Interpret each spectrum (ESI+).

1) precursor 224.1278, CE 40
70.065=10.3% [C4H8N+ loss of C8H10O3]
89.060=3.6%
112.076=4.0%
113.060=7.7% [C6H9O2+ loss of C6H9NO]
122.096=2.8%
124.024=2.7%
124.076=2.8%
134.060=34.1% [C8H8NO+ loss of C4H10O2]
140.107=2.9%
142.035=13.9%
152.070=100.0% [C8H10NO2+ loss of C4H8O]
153.091=2.9%
160.045=10.5%
182.118=10.3% [C10H16NO2+ loss of C2H2O]
Assignment: The ion is C12H18NO3+. Retention 3.5 min.

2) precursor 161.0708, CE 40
106.065=49.8% [C7H8N+ loss of C2HNO]
131.080=2.5%
132.068=16.2% [C8H8N2+•]
133.076=100.0% [C8H9N2+ loss of CO]
161.071=94.4% [C9H9N2O+ precursor]
Assignment: C9H9N2O+; most likely C9H8N2O as [M+H]+. No structure assigned. Retention 3.6 min.
Structure candidates for C9H8N2O [M+H]+, most likely first: N-(1H-indol-3-yl)formamide, O=CNc1c[nH]c2ccccc12: 20%; 4-(1,3-oxazol-5-yl)aniline, Nc1ccc(-c2cnco2)cc1: 4%; other: 76%

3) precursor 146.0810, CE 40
56.050=9.1% [C3H6N+ loss of C3H6O3]
57.034=29.6% [C3H5O+ loss of C3H7NO2]
58.065=6.8% [C3H8N+ loss of C3H4O3]
72.044=5.6% [C3H6NO+ loss of C3H6O2]
72.081=100.0% [C4H10N+ loss of C2H2O3]
75.092=5.5%
84.081=5.8% [C5H10N+ loss of CH2O3]
86.060=7.9% [C4H8NO+ loss of C2H4O2]
86.096=18.1%
87.044=4.1% [C4H7O2+ loss of C2H5NO]
98.060=5.3% [C5H8NO+ loss of CH4O2]
100.076=3.9%
100.103=3.3%
100.112=5.2%
112.112=31.8%
128.071=6.5% [C6H10NO2+ loss of H2O]
129.139=9.8%
146.081=78.7% [C6H12NO3+ precursor]
Assignment: The ion is C6H12NO3+. Retention 3.6 min.

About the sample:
Organism: Mus musculus
MS platform: Thermo Q Exactive Orbitrap
Extract: 80% methanol
Material: embryonic stem cell derived eye organoids
Genotype: wild type
Treatment: none (no isotopic labeling)
Strain: Rx-GFP knock-in EB5 embryonic stem cell line
This injection: chromatography: HILIC; XBridge BEH Amide (100 x 3.0mm, 3.5um)
Dataset: Natural abundance of isotopic metabolite detection in mouse eye orgnaoids.
